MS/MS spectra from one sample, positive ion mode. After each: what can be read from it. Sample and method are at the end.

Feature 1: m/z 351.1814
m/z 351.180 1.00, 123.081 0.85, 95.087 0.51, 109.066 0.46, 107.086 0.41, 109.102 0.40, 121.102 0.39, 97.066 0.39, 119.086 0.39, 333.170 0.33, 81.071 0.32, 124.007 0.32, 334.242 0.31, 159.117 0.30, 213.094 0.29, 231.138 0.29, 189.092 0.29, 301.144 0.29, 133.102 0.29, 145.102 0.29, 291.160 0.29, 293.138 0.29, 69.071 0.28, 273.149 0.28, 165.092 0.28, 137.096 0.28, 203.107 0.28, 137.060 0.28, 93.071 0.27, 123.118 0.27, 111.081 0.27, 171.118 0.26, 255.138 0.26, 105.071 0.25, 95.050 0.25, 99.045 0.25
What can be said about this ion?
Ion formula C19H27O6+; adduct and structure open. tR 543 s.
Fragment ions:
69.071 = C5H9+
81.071 = C6H9+
93.071 = C7H9+
95.050 = C6H7O+
95.087 = C7H11+
97.066 = C6H9O+
99.045 = C5H7O2+
105.071 = C8H9+
107.086 = C8H11+
109.066 = C7H9O+
109.102 = C8H13+
111.081 = C7H11O+
119.086 = C9H11+
123.118 = C9H15+
137.060 = C8H9O2+
145.102 = C11H13+
159.117 = C12H15+
165.092 = C10H13O2+
171.118 = C13H15+
189.092 = C12H13O2+
203.107 = C13H15O2+
231.138 = C15H19O2+
255.138 = C17H19O2+ (C2H8O4 lost)
273.149 = C17H21O3+ (C2H6O3 lost)
291.160 = C17H23O4+ (C2H4O2 lost)
293.138 = C16H21O5+ (C3H6O lost)
301.144 = C18H21O4+ (CH6O2 lost)
333.170 = C19H25O5+ (H2O lost)
351.180 = precursor

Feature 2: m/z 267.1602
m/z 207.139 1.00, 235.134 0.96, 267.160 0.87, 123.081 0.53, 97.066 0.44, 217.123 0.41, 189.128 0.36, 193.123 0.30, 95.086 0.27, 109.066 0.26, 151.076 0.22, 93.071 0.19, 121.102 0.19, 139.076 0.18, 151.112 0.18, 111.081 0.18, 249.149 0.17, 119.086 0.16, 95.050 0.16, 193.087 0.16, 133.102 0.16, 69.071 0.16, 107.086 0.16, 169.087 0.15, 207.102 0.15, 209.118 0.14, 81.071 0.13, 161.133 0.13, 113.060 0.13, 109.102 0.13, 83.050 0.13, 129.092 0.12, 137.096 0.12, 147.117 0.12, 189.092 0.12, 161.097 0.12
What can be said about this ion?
Ion formula C15H23O4+; adduct and structure open. tR 544 s.
Fragment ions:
69.071 = C5H9+
81.071 = C6H9+
83.050 = C5H7O+
93.071 = C7H9+
95.050 = C6H7O+
95.086 = C7H11+
97.066 = C6H9O+
107.086 = C8H11+
109.066 = C7H9O+
109.102 = C8H13+
111.081 = C7H11O+
113.060 = C6H9O2+
119.086 = C9H11+
129.092 = C7H13O2+
139.076 = C8H11O2+
147.117 = C11H15+
151.076 = C9H11O2+
151.112 = C10H15O+
161.097 = C11H13O+
161.133 = C12H17+
169.087 = C9H13O3+ (C6H10O lost)
189.092 = C12H13O2+ (C3H10O2 lost)
189.128 = C13H17O+ (C2H6O3 lost)
193.087 = C11H13O3+ (C4H10O lost)
193.123 = C12H17O2+ (C3H6O2 lost)
207.102 = C12H15O3+ (C3H8O lost)
207.139 = C13H19O2+ (C2H4O2 lost)
209.118 = C12H17O3+ (C3H6O lost)
217.123 = C14H17O2+ (CH6O2 lost)
235.134 = C14H19O3+ (CH4O lost)
249.149 = C15H21O3+ (H2O lost)
267.160 = precursor

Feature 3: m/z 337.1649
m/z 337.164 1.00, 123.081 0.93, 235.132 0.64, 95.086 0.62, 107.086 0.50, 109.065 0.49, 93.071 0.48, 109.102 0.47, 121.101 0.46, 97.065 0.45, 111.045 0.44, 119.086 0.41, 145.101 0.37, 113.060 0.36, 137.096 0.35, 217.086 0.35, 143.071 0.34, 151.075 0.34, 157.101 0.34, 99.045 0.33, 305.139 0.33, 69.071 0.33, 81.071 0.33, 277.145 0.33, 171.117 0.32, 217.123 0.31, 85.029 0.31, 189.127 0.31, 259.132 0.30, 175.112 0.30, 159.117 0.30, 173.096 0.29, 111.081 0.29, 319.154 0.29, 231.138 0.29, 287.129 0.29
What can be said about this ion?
Ion formula C18H25O6+; adduct and structure open. tR 547 s.
Fragment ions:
69.071 = C5H9+
81.071 = C6H9+
85.029 = C4H5O2+
93.071 = C7H9+
95.086 = C7H11+
97.065 = C6H9O+
99.045 = C5H7O2+
107.086 = C8H11+
109.065 = C7H9O+
109.102 = C8H13+
111.045 = C6H7O2+
111.081 = C7H11O+
113.060 = C6H9O2+
119.086 = C9H11+
143.071 = C7H11O3+
145.101 = C11H13+
151.075 = C9H11O2+
157.101 = C12H13+
159.117 = C12H15+
171.117 = C13H15+
173.096 = C12H13O+
175.112 = C12H15O+
189.127 = C13H17O+
217.086 = C13H13O3+
217.123 = C14H17O2+
231.138 = C15H19O2+
235.132 = C14H19O3+
259.132 = C16H19O3+ (C2H6O3 lost)
277.145 = C16H21O4+ (C2H4O2 lost)
287.129 = C17H19O4+ (CH6O2 lost)
305.139 = C17H21O5+ (CH4O lost)
319.154 = C18H23O5+ (H2O lost)
337.164 = precursor

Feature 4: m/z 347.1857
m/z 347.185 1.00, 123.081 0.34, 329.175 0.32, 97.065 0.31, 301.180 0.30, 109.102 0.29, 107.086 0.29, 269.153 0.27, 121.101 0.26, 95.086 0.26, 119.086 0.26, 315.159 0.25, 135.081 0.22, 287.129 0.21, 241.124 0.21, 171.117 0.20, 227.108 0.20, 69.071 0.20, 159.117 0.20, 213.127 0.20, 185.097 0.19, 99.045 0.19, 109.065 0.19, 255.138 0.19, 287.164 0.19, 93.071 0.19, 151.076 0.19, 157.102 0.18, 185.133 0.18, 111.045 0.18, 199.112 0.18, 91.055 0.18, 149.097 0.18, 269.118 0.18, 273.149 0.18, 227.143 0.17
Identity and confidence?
Ion formula C20H27O5+; adduct and structure open. tR 548 s.
Fragment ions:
69.071 = C5H9+
91.055 = C7H7+
93.071 = C7H9+
95.086 = C7H11+
97.065 = C6H9O+
99.045 = C5H7O2+
107.086 = C8H11+
109.065 = C7H9O+
109.102 = C8H13+
111.045 = C6H7O2+
119.086 = C9H11+
135.081 = C9H11O+
149.097 = C10H13O+
151.076 = C9H11O2+
157.102 = C12H13+
159.117 = C12H15+
171.117 = C13H15+
185.097 = C13H13O+
185.133 = C14H17+
199.112 = C14H15O+
213.127 = C15H17O+
227.108 = C15H15O2+
227.143 = C16H19O+
241.124 = C16H17O2+
255.138 = C17H19O2+ (C3H8O3 lost)
269.118 = C17H17O3+ (C3H10O2 lost)
269.153 = C18H21O2+ (C2H6O3 lost)
273.149 = C17H21O3+ (C3H6O2 lost)
287.129 = C17H19O4+ (C3H8O lost)
287.164 = C18H23O3+ (C2H4O2 lost)
301.180 = C19H25O3+ (CH2O2 lost)
315.159 = C19H23O4+ (CH4O lost)
329.175 = C20H25O4+ (H2O lost)
347.185 = precursor

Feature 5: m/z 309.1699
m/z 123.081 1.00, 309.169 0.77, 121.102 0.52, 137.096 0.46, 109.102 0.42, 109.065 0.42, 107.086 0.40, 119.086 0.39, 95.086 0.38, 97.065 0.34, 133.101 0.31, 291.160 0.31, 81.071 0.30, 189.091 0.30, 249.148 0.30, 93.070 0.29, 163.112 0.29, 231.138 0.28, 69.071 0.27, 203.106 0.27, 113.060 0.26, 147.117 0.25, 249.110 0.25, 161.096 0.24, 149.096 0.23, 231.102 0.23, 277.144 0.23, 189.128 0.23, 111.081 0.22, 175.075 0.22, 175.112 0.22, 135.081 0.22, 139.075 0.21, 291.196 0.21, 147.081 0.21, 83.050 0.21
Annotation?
Ion formula C17H25O5+; adduct and structure open. tR 549 s.
Fragment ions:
69.071 = C5H9+
81.071 = C6H9+
83.050 = C5H7O+
93.070 = C7H9+
95.086 = C7H11+
97.065 = C6H9O+
107.086 = C8H11+
109.065 = C7H9O+
109.102 = C8H13+
111.081 = C7H11O+
113.060 = C6H9O2+
119.086 = C9H11+
135.081 = C9H11O+
139.075 = C8H11O2+
147.081 = C10H11O+
147.117 = C11H15+
149.096 = C10H13O+
161.096 = C11H13O+
163.112 = C11H15O+
175.075 = C11H11O2+
175.112 = C12H15O+
189.091 = C12H13O2+
189.128 = C13H17O+
203.106 = C13H15O2+
231.102 = C14H15O3+ (C3H10O2 lost)
231.138 = C15H19O2+ (C2H6O3 lost)
249.110 = C14H17O4+ (C3H8O lost)
249.148 = C15H21O3+ (C2H4O2 lost)
277.144 = C16H21O4+ (CH4O lost)
291.160 = C17H23O4+ (H2O lost)
309.169 = precursor

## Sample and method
Listed for the study as a whole: Synechococcus, environmental samples
MS platform: Q Exactive
Method: Pos mode, MS2
Study: Dissolved organic matter and algal extract Interlab Study 2021
